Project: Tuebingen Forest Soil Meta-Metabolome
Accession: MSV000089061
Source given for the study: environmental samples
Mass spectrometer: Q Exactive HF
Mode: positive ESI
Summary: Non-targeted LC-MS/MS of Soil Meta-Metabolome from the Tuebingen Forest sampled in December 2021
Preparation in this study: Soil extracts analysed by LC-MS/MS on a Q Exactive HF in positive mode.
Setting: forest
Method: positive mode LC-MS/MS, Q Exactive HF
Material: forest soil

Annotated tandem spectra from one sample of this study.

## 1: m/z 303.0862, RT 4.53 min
215.070 / 999 (C13H11O3+ loss of C3H4O3), 120.056 / 673, 177.055 / 343 (C10H9O3+)
183.044 / 320 (C12H7O2+), 187.075 / 212 (C12H11O2+), 286.155 / 163
216.074 / 150, 200.047 / 106 (C12H8O3+•), 121.101 / 105
155.049 / 81 (C11H7O+), 74.097 / 78, 203.070 / 74 (C12H11O3+)
189.054 / 71 (C11H9O3+), 93.070 / 69 (C7H9+), 144.057 / 67
247.096 / 66 (C14H15O4+ loss of C2O2), 184.049 / 52, 107.086 / 50 (C8H11+)
79.055 / 44 (C6H7+), 259.132 / 43, 303.086 / 43 (precursor)
Annotation: C16H15O6+; most likely C16H14O6 as [M+H]+. No structure assigned. (p = 0.90).
Structure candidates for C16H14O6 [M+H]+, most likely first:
COc1cc(C=O)cc(-c2cc(C=O)cc(OC)c2O)c1O: 50%
not listed: 50%

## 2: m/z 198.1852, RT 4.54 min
198.185 / 999 (precursor), 69.071 / 558 (C5H9+), 74.097 / 229 (C4H12N+)
83.086 / 92 (C6H11+), 125.133 / 88 (C9H17+ loss of C3H7NO), 109.102 / 85 (C8H13+ loss of C4H11NO)
57.071 / 71 (C4H9+), 100.076 / 65 (C5H10NO+ loss of C7H14), 95.086 / 60 (C7H11+)
128.951 / 59, 81.070 / 44 (C6H9+), 67.055 / 42 (C5H7+)
146.961 / 29, 70.074 / 29, 135.946 / 25
55.935 / 23
Annotation: C12H24NO+; most likely C12H23NO as [M+H]+. No structure assigned. (p = 0.91)

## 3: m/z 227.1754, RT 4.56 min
168.138 / 999 (C10H18NO+ loss of C2H5NO), 210.149 / 177 (C12H20NO2+ loss of NH3), 185.165 / 149 (C10H21N2O+ loss of C2H2O)
169.142 / 119, 81.070 / 103 (C6H9+), 56.050 / 73 (C3H6N+)
69.070 / 67 (C5H9+), 67.055 / 59 (C5H7+), 123.080 / 59 (C8H11O+)
133.101 / 58 (C10H13+ loss of C2H10N2O2), 93.070 / 57 (C7H9+), 95.086 / 51 (C7H11+)
134.071 / 49, 209.153 / 45, 121.101 / 42 (C9H13+)
109.101 / 41 (C8H13+), 71.050 / 41 (C4H7O+)
Annotation: The ion is C12H23N2O2+. (p = 0.97)

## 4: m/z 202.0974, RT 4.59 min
83.050 / 999 (C5H7O+), 120.056 / 157 (C6H6N3+ loss of C5H6O), 174.091 / 144
55.055 / 138 (C4H7+), 202.095 / 64, 132.044 / 62 (C8H6NO+ loss of C3H6N2)
84.053 / 57, 132.081 / 42 (C9H10N+ loss of C2H2N2O)
Annotation: The ion is C11H12N3O+. (p = 0.93)

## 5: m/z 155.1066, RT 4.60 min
95.086 / 999 (C7H11+ loss of C2H4O2), 113.964 / 637, 71.086 / 606 (C5H11+ loss of C4H4O2)
67.055 / 524 (C5H7+ loss of C4H8O2), 125.003 / 517, 72.938 / 506
109.101 / 410 (C8H13+ loss of CH2O2), 85.029 / 392 (C4H5O2+ loss of C5H10), 83.050 / 379 (C5H7O+ loss of C4H8O)
56.050 / 376, 55.055 / 363 (C4H7+), 71.050 / 340 (C4H7O+ loss of C5H8O)
131.974 / 334, 106.992 / 303, 99.081 / 285 (C6H11O+ loss of C3H4O)
57.071 / 275 (C4H9+ loss of C5H6O2), 85.065 / 204 (C5H9O+ loss of C4H6O), 128.071 / 203
90.948 / 199, 93.070 / 187 (C7H9+ loss of C2H6O2), 114.092 / 145
69.071 / 135 (C5H9+ loss of C4H6O2)
Annotation: The ion is C9H15O2+. (p = 1.00).
Structure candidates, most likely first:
5-pentyl-3H-furan-2-one, CCCCCC1=CCC(=O)O1 as [M+H]+: 10%
4-oxononanoic acid, CCCCCC(=O)CCC(=O)O as [M+H-H2O]+: 6%
not listed: 84%

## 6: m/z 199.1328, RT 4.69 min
85.065 / 999 (C5H9O+), 57.071 / 822 (C4H9+), 74.097 / 811
181.122 / 321 (C11H17O2+ loss of H2O), 79.055 / 314 (C6H7+), 93.070 / 246 (C7H9+)
135.117 / 237 (C10H15+ loss of CH2O2 + H2O), 100.076 / 234, 128.951 / 224
69.070 / 215 (C5H9+), 153.127 / 211 (C10H17O+ loss of CH2O2), 199.133 / 159 (precursor)
81.070 / 145 (C6H9+), 97.065 / 142 (C6H9O+), 146.961 / 135
95.086 / 108 (C7H11+), 107.086 / 107 (C8H11+ loss of C3H8O3), 125.003 / 94
55.935 / 87, 67.055 / 80 (C5H7+), 163.112 / 79 (C11H15O+ loss of 2 H2O)
83.086 / 78 (C6H11+)
Annotation: The ion is C11H19O3+. This ion alone may not settle the call. (p = 0.96)

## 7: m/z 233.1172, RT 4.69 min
135.080 / 999 (C9H11O+ loss of C5H6O2), 107.050 / 667 (C7H7O+), 159.080 / 538 (C11H11O+ loss of C3H6O2)
173.096 / 352 (C12H13O+ loss of C2H4O2), 187.112 / 309 (C13H15O+ loss of CH2O2), 151.032 / 280
133.065 / 260 (C9H9O+), 175.112 / 208 (C12H15O+ loss of C2H2O2), 119.086 / 204 (C9H11+)
57.071 / 200 (C4H9+), 121.101 / 198 (C9H13+), 191.107 / 198 (C12H15O2+ loss of C2H2O)
145.064 / 185, 107.086 / 178 (C8H11+), 135.117 / 175 (C10H15+ loss of C4H2O3)
131.086 / 174 (C10H11+), 81.070 / 171 (C6H9+), 149.059 / 151 (C9H9O2+ loss of C5H8O)
73.029 / 149 (C3H5O2+), 177.091 / 148, 95.086 / 147 (C7H11+)
175.075 / 146 (C11H11O2+ loss of C3H6O)
Annotation: The ion is C14H17O3+. (p = 1.00)

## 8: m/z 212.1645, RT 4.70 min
83.086 / 999 (C6H11+), 69.070 / 943 (C5H9+), 166.159 / 875 (C11H20N+ loss of CH2O2)
212.164 / 812 (precursor), 149.132 / 804 (C11H17+ loss of CH5NO2), 81.070 / 684 (C6H9+)
95.086 / 517 (C7H11+), 93.070 / 513 (C7H9+), 67.055 / 435 (C5H7+)
107.086 / 431 (C8H11+), 121.101 / 288 (C9H13+ loss of C3H9NO2), 55.055 / 283 (C4H7+)
57.071 / 264 (C4H9+), 97.065 / 259 (C6H9O+), 109.102 / 255 (C8H13+)
167.143 / 254 (C11H19O+ loss of CH3NO), 111.081 / 229 (C7H11O+), 154.123 / 199 (C9H16NO+ loss of C3H6O)
100.076 / 195 (C5H10NO+), 79.055 / 183 (C6H7+), 86.060 / 181 (C4H8NO+)
184.169 / 168 (C11H22NO+ loss of CO)
Annotation: The ion is C12H22NO2+. (p = 1.00).
Structure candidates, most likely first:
azacyclotridecane-2,13-dione, O=C1CCCCCCCCCCC(=O)N1 as [M+H]+: 16%
12-amino-12-oxododecanoic acid, NC(=O)CCCCCCCCCCC(=O)O as [M+H-H2O]+ (in silico): 9%
not listed: 75%

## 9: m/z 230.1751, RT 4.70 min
212.164 / 999 (C12H22NO2+ loss of H2O), 134.071 / 514, 166.159 / 434 (C11H20N+ loss of CH2O2 + H2O)
149.132 / 393 (C11H17+ loss of CH7NO3), 69.070 / 349 (C5H9+), 83.086 / 307 (C6H11+)
135.081 / 248 (C9H11O+ loss of C3H13NO2), 81.070 / 181 (C6H9+), 93.070 / 181 (C7H9+)
167.143 / 176 (C11H19O+ loss of CH5NO2), 213.167 / 155, 184.169 / 128 (C11H22NO+ loss of CH2O2)
107.086 / 127 (C8H11+), 67.055 / 126 (C5H7+), 97.065 / 124 (C6H9O+)
107.050 / 117 (C7H7O+), 159.080 / 114, 95.086 / 103 (C7H11+)
159.117 / 87 (C12H15+ loss of H9NO3), 111.081 / 85 (C7H11O+), 121.101 / 84 (C9H13+)
173.097 / 81
Annotation: C12H24NO3+; most likely C12H23NO3 as [M+H]+. No structure assigned. Class: Fatty Acyls. (p = 0.91).
Structure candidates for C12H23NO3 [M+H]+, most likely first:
12-amino-12-oxododecanoic acid, NC(=O)CCCCCCCCCCC(=O)O (in silico): 21%
not listed: 79%

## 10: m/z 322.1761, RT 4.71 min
120.056 / 999 (C6H6N3+), 74.097 / 482 (C4H12N+), 286.155 / 266
132.102 / 146 (C6H14NO2+), 121.101 / 135 (C9H13+), 93.071 / 114 (C7H9+)
107.086 / 76 (C8H11+), 304.165 / 76, 81.070 / 73 (C6H9+)
57.071 / 69 (C4H9+), 287.159 / 68, 121.059 / 62
149.096 / 61 (C10H13O+), 98.097 / 58 (C6H12N+), 284.094 / 55
119.086 / 54 (C9H11+), 95.086 / 48 (C7H11+), 79.055 / 45 (C6H7+)
302.105 / 44, 305.171 / 43
Annotation: Ion formula probably C16H24N3O4+. (p = 0.75)

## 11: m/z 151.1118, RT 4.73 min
107.086 / 999 (C8H11+ loss of C2H4O), 111.044 / 873, 109.101 / 822 (C8H13+ loss of C2H2O)
93.034 / 753 (C6H5O+ loss of C4H10), 93.070 / 718 (C7H9+ loss of C3H6O), 95.086 / 716 (C7H11+ loss of C3H4O)
151.112 / 706 (precursor), 81.070 / 679 (C6H9+ loss of C4H6O), 125.060 / 675
67.055 / 536 (C5H7+ loss of C5H8O), 128.019 / 504, 109.065 / 379 (C7H9O+ loss of C3H6)
105.070 / 316 (C8H9+ loss of C2H6O), 79.055 / 304 (C6H7+ loss of C4H8O), 100.025 / 270
69.070 / 261 (C5H9+ loss of C5H6O), 65.039 / 255 (C5H5+ loss of C5H10O), 111.968 / 241
91.055 / 233 (C7H7+ loss of C3H8O), 55.055 / 225 (C4H7+ loss of C6H8O), 133.101 / 218 (C10H13+ loss of H2O)
95.049 / 215 (C6H7O+ loss of C4H8)
Annotation: The ion is C10H15O+. (p = 1.00)

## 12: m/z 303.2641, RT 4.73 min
74.097 / 999 (C4H12N+), 120.056 / 740, 286.155 / 139
57.071 / 105 (C4H9+), 121.101 / 100 (C9H13+), 93.070 / 63 (C7H9+)
75.100 / 59, 107.086 / 57 (C8H11+), 79.055 / 52 (C6H7+)
Annotation: The ion is C16H35N2O3+. This ion alone may not settle the call. (p = 0.93)

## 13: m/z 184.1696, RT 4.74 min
69.070 / 999 (C5H9+), 83.086 / 947 (C6H11+), 149.133 / 668 (C11H17+ loss of H2O + NH3)
184.169 / 635 (precursor), 167.143 / 412 (C11H19O+ loss of NH3), 57.071 / 368 (C4H9+)
55.055 / 313 (C4H7+), 107.086 / 297 (C8H11+ loss of C3H11NO), 100.076 / 280 (C5H10NO+ loss of C6H12)
97.065 / 280 (C6H9O+ loss of C5H13N), 93.070 / 263 (C7H9+ loss of C4H13NO), 81.070 / 261 (C6H9+)
111.081 / 222 (C7H11O+ loss of C4H11N), 114.091 / 215 (C6H12NO+ loss of C5H10), 95.086 / 210 (C7H11+ loss of C4H11NO)
109.101 / 191 (C8H13+ loss of C3H9NO), 121.101 / 176 (C9H13+ loss of C2H9NO), 86.060 / 158 (C4H8NO+ loss of C7H14)
159.080 / 156, 125.133 / 144 (C9H17+ loss of C2H5NO), 67.055 / 136 (C5H7+)
97.101 / 131 (C7H13+ loss of C4H9NO)
Annotation: The ion is C11H22NO+. (p = 0.99) Possibly an in-source product of 8.

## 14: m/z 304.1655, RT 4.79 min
120.056 / 999 (C6H6N3+), 286.155 / 208 (C16H20N3O2+ loss of H2O), 121.101 / 142 (C9H13+)
93.070 / 99 (C7H9+), 185.117 / 89 (C10H17O3+), 109.101 / 87 (C8H13+)
245.153 / 81, 175.112 / 76 (C12H15O+), 107.086 / 72 (C8H11+)
163.076 / 70 (C10H11O2+), 149.096 / 67 (C10H13O+), 167.107 / 65 (C10H15O2+)
81.071 / 64 (C6H9+), 79.055 / 63 (C6H7+), 74.097 / 62 (C4H12N+)
97.065 / 47 (C6H9O+), 304.163 / 47, 121.059 / 46
227.143 / 45, 287.159 / 43, 131.085 / 42 (C10H11+)
95.086 / 41 (C7H11+)
Annotation: C16H22N3O3+; most likely C16H21N3O3 as [M+H]+. No structure assigned. (p = 0.95)

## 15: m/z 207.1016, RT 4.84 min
189.091 / 999 (C12H13O2+ loss of H2O), 105.034 / 894 (C7H5O+), 161.096 / 811 (C11H13O+ loss of CH2O2)
207.101 / 716 (precursor), 184.969 / 662, 192.138 / 567
133.101 / 511 (C10H13+ loss of C2H2O3), 81.070 / 493 (C6H9+), 93.070 / 484 (C7H9+)
107.086 / 446 (C8H11+), 161.060 / 413 (C10H9O2+ loss of C2H6O), 95.086 / 388 (C7H11+)
121.101 / 326 (C9H13+ loss of C3H2O3), 151.111 / 311 (C10H15O+ loss of C2O2), 67.055 / 302 (C5H7+)
79.055 / 281 (C6H7+), 97.065 / 280 (C6H9O+), 149.095 / 277
69.034 / 272 (C4H5O+), 105.070 / 268 (C8H9+), 71.050 / 264 (C4H7O+)
69.071 / 257 (C5H9+)
Annotation: C12H15O3+; most likely C12H14O3 as [M+H]+. No structure assigned. (p = 0.91)

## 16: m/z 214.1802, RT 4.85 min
214.180 / 999 (precursor), 95.086 / 845 (C7H11+), 187.075 / 778
69.071 / 689 (C5H9+), 81.070 / 504 (C6H9+), 131.086 / 394
83.086 / 387 (C6H11+), 159.080 / 360, 196.170 / 334 (C12H22NO+ loss of H2O)
141.001 / 293, 161.133 / 249 (C12H17+ loss of 2 H2O + NH3), 67.055 / 236 (C5H7+)
55.055 / 234 (C4H7+), 144.057 / 205, 154.122 / 200 (C9H16NO+ loss of C3H8O)
109.102 / 189 (C8H13+), 57.071 / 180 (C4H9+), 155.071 / 180
85.065 / 173 (C5H9O+), 97.065 / 168 (C6H9O+), 93.070 / 167 (C7H9+)
186.128 / 140
Annotation: The ion is C12H24NO2+. (p = 0.96)

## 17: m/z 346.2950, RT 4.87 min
74.097 / 999, 135.081 / 112 (C9H11O+), 267.174 / 101
57.071 / 77 (C4H9+), 285.185 / 63, 120.056 / 57
93.070 / 45 (C7H9+), 331.189 / 44, 75.100 / 42
107.085 / 41 (C8H11+), 95.086 / 40 (C7H11+)
Annotation: The ion is C19H40NO4+. (p = 0.94)

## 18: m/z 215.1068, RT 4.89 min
187.075 / 999 (C12H11O2+ loss of C2H4), 215.106 / 865 (precursor), 131.086 / 389 (C10H11+ loss of C4H4O2)
159.081 / 388 (C11H11O+ loss of C3H4O), 194.943 / 322, 144.057 / 263 (C10H8O+•)
95.086 / 230 (C7H11+), 69.070 / 208 (C5H9+), 141.070 / 187 (C11H9+ loss of C3H6O2)
120.056 / 179, 155.071 / 176, 81.071 / 172 (C6H9+)
169.076 / 162, 67.055 / 152 (C5H7+), 74.097 / 151
188.078 / 146, 111.045 / 138 (C6H7O2+), 159.117 / 129 (C12H15+ loss of C2O2)
155.126 / 128, 83.086 / 109 (C6H11+), 91.055 / 92 (C7H7+)
173.133 / 92
Annotation: The ion is C14H15O2+. (p = 0.91)

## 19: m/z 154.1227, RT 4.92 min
67.055 / 999 (C5H7+ loss of C4H9NO), 56.050 / 972 (C3H6N+ loss of C6H10O), 113.964 / 769
154.123 / 734 (precursor), 72.938 / 594, 109.102 / 431 (C8H13+ loss of CH3NO)
131.974 / 391, 90.948 / 233, 55.055 / 213 (C4H7+ loss of C5H9NO)
69.071 / 210 (C5H9+ loss of C4H7NO), 81.070 / 193 (C6H9+ loss of C3H7NO), 93.070 / 165 (C7H9+ loss of C2H7NO)
91.055 / 161 (C7H7+ loss of C2H9NO), 95.086 / 156 (C7H11+ loss of C2H5NO), 119.086 / 102 (C9H11+ loss of H2O + NH3)
83.086 / 86 (C6H11+ loss of C3H5NO), 137.096 / 86 (C9H13O+ loss of NH3), 136.112 / 76 (C9H14N+ loss of H2O)
71.050 / 71 (C4H7O+ loss of C5H9N), 111.081 / 69 (C7H11O+ loss of C2H5N), 137.071 / 54
68.058 / 50
Annotation: The ion is C9H16NO+. (p = 0.99)

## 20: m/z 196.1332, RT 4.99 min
154.123 / 999 (C9H16NO+ loss of C2H2O), 56.050 / 274 (C3H6N+), 74.097 / 255 (C4H12N+)
156.138 / 225, 109.101 / 157 (C8H13+ loss of C3H5NO2), 95.086 / 131 (C7H11+)
137.096 / 130 (C9H13O+ loss of C2H5NO), 155.126 / 124, 67.055 / 123 (C5H7+)
81.070 / 111 (C6H9+), 69.070 / 102 (C5H9+), 119.086 / 95 (C9H11+ loss of C2H7NO2)
100.076 / 80 (C5H10NO+ loss of C6H8O), 93.070 / 80 (C7H9+), 91.055 / 59 (C7H7+)
83.086 / 49 (C6H11+), 136.112 / 46 (C9H14N+ loss of C2H4O2), 121.101 / 46 (C9H13+ loss of C2H5NO2)
71.050 / 46 (C4H7O+), 55.055 / 43 (C4H7+)
Annotation: The ion is C11H18NO2+. (p = 0.95)

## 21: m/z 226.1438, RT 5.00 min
149.096 / 999 (C10H13O+ loss of C2H7NO2), 184.133 / 748 (C10H18NO2+ loss of C2H2O), 56.050 / 349 (C3H6N+)
166.123 / 332 (C10H16NO+ loss of C2H4O2), 121.101 / 178 (C9H13+), 81.071 / 173 (C6H9+)
95.086 / 161 (C7H11+), 93.070 / 147 (C7H9+), 70.029 / 144 (C3H4NO+)
107.086 / 130 (C8H11+), 150.100 / 117, 90.977 / 113
67.055 / 108 (C5H7+), 185.137 / 95, 71.050 / 93 (C4H7O+)
209.153 / 86, 138.128 / 80 (C9H16N+ loss of C3H4O3), 109.101 / 79 (C8H13+)
148.112 / 76 (C10H14N+ loss of C2H6O3), 79.055 / 68 (C6H7+), 69.070 / 67 (C5H9+)
55.055 / 65 (C4H7+)
Annotation: The ion is C12H20NO3+. (p = 0.99)

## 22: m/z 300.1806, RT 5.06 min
123.117 / 999 (C9H15+), 86.061 / 910 (C4H8NO+), 74.097 / 408 (C4H12N+)
58.066 / 328 (C3H8N+), 81.070 / 217 (C6H9+), 168.138 / 199 (C10H18NO+)
112.076 / 128 (C6H10NO+), 124.120 / 111, 57.071 / 75 (C4H9+)
95.086 / 60 (C7H11+), 100.076 / 58 (C5H10NO+), 69.071 / 54 (C5H9+)
115.039 / 44 (C5H7O3+), 87.064 / 44
Annotation: The ion is C15H26NO5+. (p = 0.99)

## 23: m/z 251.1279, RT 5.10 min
149.060 / 999 (C9H9O2+), 111.044 / 676 (C6H7O2+), 59.050 / 592 (C3H7O+)
236.162 / 478, 193.159 / 477, 95.086 / 338 (C7H11+)
81.071 / 296 (C6H9+), 109.102 / 278 (C8H13+), 93.070 / 267 (C7H9+)
233.117 / 265, 83.050 / 257 (C5H7O+), 57.071 / 247 (C4H9+)
67.055 / 246 (C5H7+), 107.086 / 216 (C8H11+), 119.086 / 204 (C9H11+)
69.070 / 200 (C5H9+), 121.101 / 196 (C9H13+), 121.028 / 193 (C7H5O2+)
97.065 / 178 (C6H9O+), 85.065 / 169 (C5H9O+), 79.055 / 161 (C6H7+)
129.055 / 155 (C6H9O3+)
Annotation: C14H19O4+; most likely C14H18O4 as [M+H]+. No structure assigned. (p = 0.96)

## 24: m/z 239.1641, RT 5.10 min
83.050 / 999 (C5H7O+), 226.074 / 689, 69.070 / 629 (C5H9+)
97.065 / 529 (C6H9O+), 183.065 / 511, 199.087 / 450
95.086 / 416 (C7H11+), 169.050 / 390, 221.117 / 370
81.034 / 355 (C5H5O+), 223.087 / 339, 57.071 / 296 (C4H9+)
81.070 / 291 (C6H9+), 93.070 / 230 (C7H9+), 155.106 / 201 (C9H15O2+ loss of C5H8O)
89.060 / 182, 71.050 / 167 (C4H7O+), 111.081 / 166 (C7H11O+)
109.101 / 160 (C8H13+), 67.055 / 157 (C5H7+), 55.055 / 156 (C4H7+)
121.101 / 155 (C9H13+)
Annotation: The ion is C14H23O3+. (p = 0.96)

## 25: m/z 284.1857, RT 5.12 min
74.097 / 999 (C4H12N+), 114.092 / 738 (C6H12NO+), 56.050 / 571 (C3H6N+)
96.081 / 438 (C6H10N+), 120.056 / 230, 97.065 / 125 (C6H9O+)
57.071 / 117 (C4H9+), 55.055 / 103 (C4H7+), 95.086 / 93 (C7H11+)
81.070 / 84 (C6H9+), 69.070 / 83 (C5H9+), 93.070 / 81 (C7H9+)
97.102 / 79 (C7H13+), 109.101 / 79 (C8H13+), 107.086 / 75 (C8H11+)
67.055 / 72 (C5H7+), 125.096 / 71 (C8H13O+), 170.118 / 70 (C9H16NO2+)
218.056 / 58, 71.050 / 57 (C4H7O+), 121.102 / 56 (C9H13+)
83.086 / 53 (C6H11+)
Annotation: The ion is C15H26NO4+. (p = 0.99)
